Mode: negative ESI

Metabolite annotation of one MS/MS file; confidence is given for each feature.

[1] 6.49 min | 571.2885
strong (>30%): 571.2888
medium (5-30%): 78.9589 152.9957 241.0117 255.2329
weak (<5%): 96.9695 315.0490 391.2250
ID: Level 3: LPI 16:0 | C25H49O12P | [M-H]-. Branching and the place of the chain on the backbone are not determined.
Assigned peaks: 78.9589 O3P-; 96.9695 H2O4P-; 152.9957 C3H6O5P-; 241.0117 C6H10O8P-; 255.2329 C16H31O2-; 315.0490 C9H16O10P-; 391.2250 C19H36O6P-; 571.2888 C25H48O12P- (precursor)

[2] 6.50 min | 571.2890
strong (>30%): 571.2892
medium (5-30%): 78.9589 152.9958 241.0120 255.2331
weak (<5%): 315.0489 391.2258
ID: Fragments are those of a lysophosphatidylinositol. Mass fits LPI 16:0, C25H49O12P, as [M-H]-. The spectrum gives chain length, not branching or attachment site.
Assigned peaks: 78.9589 O3P-; 152.9958 C3H6O5P-; 241.0120 C6H10O8P-; 255.2331 C16H31O2-; 315.0489 C9H16O10P-; 391.2258 C19H36O6P-; 571.2892 C25H48O12P- (precursor)

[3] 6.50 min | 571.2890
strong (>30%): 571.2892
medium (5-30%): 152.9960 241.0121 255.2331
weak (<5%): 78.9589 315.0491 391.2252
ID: [M-H]- of LPI 16:0, C25H49O12P (rule-based lipid annotation). The spectrum gives chain length, not branching or attachment site.
Assigned peaks: 78.9589 O3P-; 152.9960 C3H6O5P-; 241.0121 C6H10O8P-; 255.2331 C16H31O2-; 315.0491 C9H16O10P-; 391.2252 C19H36O6P-; 571.2892 C25H48O12P- (precursor)

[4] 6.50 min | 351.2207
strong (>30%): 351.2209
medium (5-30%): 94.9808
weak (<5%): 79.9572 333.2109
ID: Ion C17H35O5S-, likely [M-H]- of C17H36O5S; structure open. (p = 0.98).
Structure candidates for C17H36O5S [M-H]-, most likely first: 0.08 CCCCCCCCCCCCCCOCC(O)CS(=O)(=O)O (in silico); 0.07 CCCCCCCCCCCCCCC(O)C(O)CS(=O)(=O)O (in silico); 0.85 not listed
Assigned peaks: 94.9808 CH3O3S-; 333.2109 C17H33O4S- loss of H2O; 351.2209 C17H35O5S- (precursor)

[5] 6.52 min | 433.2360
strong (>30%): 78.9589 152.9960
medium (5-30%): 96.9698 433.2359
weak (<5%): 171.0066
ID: Ion C21H38O7P-, likely [M-H]- of C21H39O7P; structure open. Class: Glycerophospholipids. (p = 1.00).
Assigned peaks: 78.9589 O3P-; 96.9698 H2O4P-; 152.9960 C3H6O5P-; 433.2359 C21H38O7P- (precursor)

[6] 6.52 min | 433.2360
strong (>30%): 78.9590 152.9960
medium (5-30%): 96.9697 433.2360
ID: Ion C21H38O7P-, likely [M-H]- of C21H39O7P; structure open. Class: Glycerophospholipids. (p = 1.00).
Assigned peaks: 78.9590 O3P-; 96.9697 H2O4P-; 152.9960 C3H6O5P-; 433.2360 C21H38O7P- (precursor)

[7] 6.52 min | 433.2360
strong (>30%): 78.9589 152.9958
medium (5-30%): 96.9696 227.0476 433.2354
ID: Ion C21H38O7P-, likely [M-H]- of C21H39O7P; structure open. Class: Glycerophospholipids. (p = 1.00).
Assigned peaks: 78.9589 O3P-; 96.9696 H2O4P-; 152.9958 C3H6O5P-; 227.0476 C10H12O4P-; 433.2354 C21H38O7P- (precursor)

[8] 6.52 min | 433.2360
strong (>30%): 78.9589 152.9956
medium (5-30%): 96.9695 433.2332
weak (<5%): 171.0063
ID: Ion C21H38O7P-, likely [M-H]- of C21H39O7P; structure open. Class: Glycerophospholipids. (p = 1.00).
Assigned peaks: 78.9589 O3P-; 96.9695 H2O4P-; 152.9956 C3H6O5P-; 171.0063 C3H8O6P-; 433.2332 C21H38O7P- (precursor)

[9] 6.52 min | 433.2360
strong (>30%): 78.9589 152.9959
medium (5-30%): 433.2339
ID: Ion C21H38O7P-, likely [M-H]- of C21H39O7P; structure open. Class: Glycerophospholipids. (p = 1.00).
Assigned peaks: 78.9589 O3P-; 152.9959 C3H6O5P-; 433.2339 C21H38O7P- (precursor)

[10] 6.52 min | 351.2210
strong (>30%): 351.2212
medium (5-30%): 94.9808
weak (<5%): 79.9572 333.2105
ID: Ion C17H35O5S-, likely [M-H]- of C17H36O5S; structure open. (p = 0.98).
Structure candidates for C17H36O5S [M-H]-, most likely first: 0.08 CCCCCCCCCCCCCCOCC(O)CS(=O)(=O)O (in silico); 0.07 CCCCCCCCCCCCCCC(O)C(O)CS(=O)(=O)O (in silico); 0.85 not listed
Assigned peaks: 94.9808 CH3O3S-; 333.2105 C17H33O4S- loss of H2O; 351.2212 C17H35O5S- (precursor)

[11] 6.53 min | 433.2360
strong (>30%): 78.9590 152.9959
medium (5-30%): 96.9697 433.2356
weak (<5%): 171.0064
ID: Ion C21H38O7P-, likely [M-H]- of C21H39O7P; structure open. Class: Glycerophospholipids. (p = 1.00).
Assigned peaks: 78.9590 O3P-; 96.9697 H2O4P-; 152.9959 C3H6O5P-; 433.2356 C21H38O7P- (precursor)

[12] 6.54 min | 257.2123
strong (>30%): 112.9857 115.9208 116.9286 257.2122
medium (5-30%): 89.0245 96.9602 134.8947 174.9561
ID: No confident match or formula.
